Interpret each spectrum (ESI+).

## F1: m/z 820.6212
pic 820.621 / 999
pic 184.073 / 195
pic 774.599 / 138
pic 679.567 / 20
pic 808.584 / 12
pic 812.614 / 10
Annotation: [M+H]+ of PC O-40:6, C48H86NO7P (rule-based lipid annotation). Observed at 7.1 min.
Assigned peaks: 184.073 C5H15NO4P+; 820.621 C48H87NO7P+ (precursor)

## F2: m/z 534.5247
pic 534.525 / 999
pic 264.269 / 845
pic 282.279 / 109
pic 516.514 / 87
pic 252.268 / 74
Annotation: Ion formula C35H68NO2+; adduct and structure open. Likely class: Sphingolipids. Estimated probability 1.00. Observed at 7.2 min.
Assigned peaks: 252.268 C17H34N+; 264.269 C18H34N+; 282.279 C18H36NO+; 516.514 C35H66NO+ (loss of H2O); 534.525 C35H68NO2+ (precursor)

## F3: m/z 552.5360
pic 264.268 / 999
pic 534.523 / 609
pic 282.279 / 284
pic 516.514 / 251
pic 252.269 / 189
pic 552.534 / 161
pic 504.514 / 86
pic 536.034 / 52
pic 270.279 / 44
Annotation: Lipid: Cer 18:1;O2/17:0 (C35H69NO3, [M+H]+). Observed at 7.2 min.
Assigned peaks: 252.269 C17H34N+; 264.268 C18H34N+; 270.279 C17H36NO+; 282.279 C18H36NO+; 504.514 C34H66NO+ (loss of CH4O2); 516.514 C35H66NO+ (loss of 2 H2O); 534.523 C35H68NO2+ (loss of H2O); 552.534 C35H70NO3+ (precursor)

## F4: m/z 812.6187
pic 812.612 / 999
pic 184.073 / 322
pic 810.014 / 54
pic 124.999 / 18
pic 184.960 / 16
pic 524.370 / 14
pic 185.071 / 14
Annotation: Lipid: PC 38:3 (C46H86NO8P, [M+H]+). Observed at 7.2 min.
Assigned peaks: 124.999 C2H6O4P+; 184.073 C5H15NO4P+; 524.370 C26H55NO7P+; 812.612 C46H87NO8P+ (precursor)

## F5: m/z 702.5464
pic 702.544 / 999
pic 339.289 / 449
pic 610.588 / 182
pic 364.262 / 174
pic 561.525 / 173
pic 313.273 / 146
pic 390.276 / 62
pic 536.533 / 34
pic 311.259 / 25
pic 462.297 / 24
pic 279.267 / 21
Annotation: C39H77NO7P+; most likely C39H76NO7P as [M+H]+. No structure assigned. Likely class: Glycerophospholipids. Estimated probability 0.98. Observed at 7.2 min.
Assigned peaks: 279.267 C19H35O+; 311.259 C19H35O3+; 313.273 C19H37O3+; 339.289 C21H39O3+; 390.276 C20H41NO4P+; 462.297 C23H45NO6P+; 561.525 C37H69O3+; 702.544 C39H77NO7P+ (precursor)

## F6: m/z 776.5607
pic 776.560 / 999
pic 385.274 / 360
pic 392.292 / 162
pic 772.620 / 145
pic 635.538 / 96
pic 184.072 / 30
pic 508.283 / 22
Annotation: Ion formula C45H79NO7P+; adduct and structure open. Likely class: Glycerophospholipids. Estimated probability 1.00. Observed at 7.3 min.
Assigned peaks: 184.072 C5H15NO4P+; 508.283 C27H43NO6P+; 776.560 C45H79NO7P+ (precursor)

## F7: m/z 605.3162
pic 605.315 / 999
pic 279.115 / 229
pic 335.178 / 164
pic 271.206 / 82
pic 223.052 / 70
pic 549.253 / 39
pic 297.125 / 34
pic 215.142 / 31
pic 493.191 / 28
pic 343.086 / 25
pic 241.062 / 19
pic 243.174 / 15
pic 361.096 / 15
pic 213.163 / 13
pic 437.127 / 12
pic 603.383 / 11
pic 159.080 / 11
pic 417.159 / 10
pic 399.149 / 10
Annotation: Putatively Bis (2,4-di-tert-butylphenyl) pentaerythritol diphosphite (C33H50O6P2, [M+H]+): CC(C)(C)c1ccc(OP2OCC3(CO2)COP(Oc2ccc(C(C)(C)C)cc2C(C)(C)C)OC3)c(C(C)(C)C)c1. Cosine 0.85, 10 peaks. Observed at 7.3 min.
Assigned peaks: 159.080 C11H11O+; 213.163 C16H21+; 215.142 C15H19O+; 223.052 C11H12O3P+; 243.174 C17H23O+; 271.206 C19H27O+; 335.178 C19H28O3P+; 605.315 C33H51O6P2+ (precursor)

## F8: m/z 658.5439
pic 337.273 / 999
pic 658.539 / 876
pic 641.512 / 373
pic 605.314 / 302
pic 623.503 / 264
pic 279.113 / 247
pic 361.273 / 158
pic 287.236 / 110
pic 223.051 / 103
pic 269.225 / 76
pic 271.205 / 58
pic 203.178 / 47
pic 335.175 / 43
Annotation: Head-group and chain ions give diacylglycerol: DG 18:2_20:4, C41H68O5, [M+NH4]+. Observed at 7.3 min.
Assigned peaks: 203.178 C15H23+; 269.225 C20H29+; 271.205 C19H27O+; 287.236 C20H31O+; 337.273 C21H37O3+; 361.273 C23H37O3+; 623.503 C41H67O4+ (loss of H2O + NH3); 641.512 C41H69O5+ (loss of NH3); 658.539 C41H72NO5+ (precursor)

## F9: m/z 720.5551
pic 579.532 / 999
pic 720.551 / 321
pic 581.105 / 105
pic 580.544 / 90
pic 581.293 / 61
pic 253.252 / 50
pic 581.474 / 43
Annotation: phosphatidylethanolamine; PE 34:0; C39H78NO8P; [M+H]+. Observed at 7.3 min.
Assigned peaks: 253.252 C17H33O+; 579.532 C37H71O4+; 720.551 C39H79NO8P+ (precursor)

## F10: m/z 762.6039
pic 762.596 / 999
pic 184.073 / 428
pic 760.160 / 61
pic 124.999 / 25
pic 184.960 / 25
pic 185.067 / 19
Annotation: [M+H]+ of PC 34:0, C42H84NO8P (rule-based lipid annotation). Observed at 7.4 min.
Assigned peaks: 124.999 C2H6O4P+; 184.073 C5H15NO4P+; 762.596 C42H85NO8P+ (precursor)

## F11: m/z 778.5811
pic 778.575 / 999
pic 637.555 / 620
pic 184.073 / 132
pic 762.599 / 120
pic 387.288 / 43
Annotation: Ion formula C45H81NO7P+; adduct and structure open. Likely class: Glycerophospholipids. Estimated probability 0.97. Observed at 7.4 min.
Assigned peaks: 184.073 C5H15NO4P+; 387.288 C25H39O3+; 637.555 C43H73O3+; 778.575 C45H81NO7P+ (precursor)

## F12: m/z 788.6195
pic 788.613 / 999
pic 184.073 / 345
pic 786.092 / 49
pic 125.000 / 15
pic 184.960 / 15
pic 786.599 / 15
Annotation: Level 3: PC 36:1 | C44H86NO8P | [M+H]+. Observed at 7.5 min.
Assigned peaks: 125.000 C2H6O4P+; 184.073 C5H15NO4P+; 788.613 C44H87NO8P+ (precursor)

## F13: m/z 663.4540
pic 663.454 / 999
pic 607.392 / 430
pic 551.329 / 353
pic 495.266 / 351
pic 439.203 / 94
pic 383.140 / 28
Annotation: Level 2: Tris(2,4-di-tert-butylphenyl)phosphate | C42H63O4P | [M+H]+ | CC(C)(C)c1ccc(OP(=O)(Oc2ccc(C(C)(C)C)cc2C(C)(C)C)Oc2ccc(C(C)(C)C)cc2C(C)(C)C)c(C(C)(C)C)c1. (Organic acids and derivatives > Organic phosphoric acids and derivatives). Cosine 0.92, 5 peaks. Observed at 7.7 min.
Assigned peaks: 383.140 C22H24O4P+; 439.203 C26H32O4P+; 495.266 C30H40O4P+; 551.329 C34H48O4P+; 607.392 C38H56O4P+ (loss of C4H8); 663.454 C42H64O4P+ (precursor)

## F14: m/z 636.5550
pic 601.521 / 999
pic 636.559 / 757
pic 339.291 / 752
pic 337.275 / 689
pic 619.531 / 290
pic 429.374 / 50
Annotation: diacylglycerol; DG 18:1_18:2; C39H70O5; [M+NH4]+. Double-bond positions are not determined. Observed at 7.7 min.
Assigned peaks: 337.275 C21H37O3+; 339.291 C21H39O3+; 601.521 C39H69O4+ (loss of H2O + NH3); 619.531 C39H71O5+ (loss of NH3); 636.559 C39H74NO5+ (precursor)

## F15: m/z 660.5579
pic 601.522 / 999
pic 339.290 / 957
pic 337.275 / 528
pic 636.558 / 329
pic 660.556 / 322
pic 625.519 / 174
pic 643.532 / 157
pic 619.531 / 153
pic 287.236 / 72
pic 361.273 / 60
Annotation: Ion formula C41H74NO5+; adduct and structure open. Likely class: Glycerolipids. Estimated probability 1.00. Observed at 7.7 min.
Assigned peaks: 287.236 C20H31O+; 337.275 C21H37O3+; 339.290 C21H39O3+; 361.273 C23H37O3+; 601.522 C39H69O4+ (loss of C2H5NO); 619.531 C39H71O5+ (loss of C2H3N); 625.519 C41H69O4+ (loss of H2O + NH3); 643.532 C41H71O5+ (loss of NH3); 660.556 C41H74NO5+ (precursor)

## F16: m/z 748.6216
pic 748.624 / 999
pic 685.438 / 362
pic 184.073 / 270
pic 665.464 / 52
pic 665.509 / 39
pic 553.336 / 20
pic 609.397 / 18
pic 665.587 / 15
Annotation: Lipid: PC O-34:0 (C42H86NO7P, [M+H]+). Observed at 7.7 min.
Assigned peaks: 184.073 C5H15NO4P+; 748.624 C42H87NO7P+ (precursor)

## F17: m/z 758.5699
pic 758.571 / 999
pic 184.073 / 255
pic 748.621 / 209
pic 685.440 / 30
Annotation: Lipid PC 34:2 (C42H80NO8P, [M+H]+); chains and positions are not fixed. Estimated probability 0.91. Observed at 7.7 min.
Assigned peaks: 184.073 C5H15NO4P+; 758.571 C42H81NO8P+ (precursor)

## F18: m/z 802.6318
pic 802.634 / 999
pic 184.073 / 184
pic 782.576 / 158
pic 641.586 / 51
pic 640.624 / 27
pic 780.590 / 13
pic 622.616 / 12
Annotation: Fragments are those of a phosphatidylcholine. Mass fits PC 37:1, C45H88NO8P, as [M+H]+. Observed at 7.7 min.
Assigned peaks: 184.073 C5H15NO4P+; 622.616 C40H80NO3+; 640.624 C40H82NO4+; 641.586 C43H77O3+; 802.634 C45H89NO8P+ (precursor)

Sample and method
Source: Mus musculus
Time: 10 months
Treatment: maternal Mediterranean diet plus BPA
Material: plasma
Study: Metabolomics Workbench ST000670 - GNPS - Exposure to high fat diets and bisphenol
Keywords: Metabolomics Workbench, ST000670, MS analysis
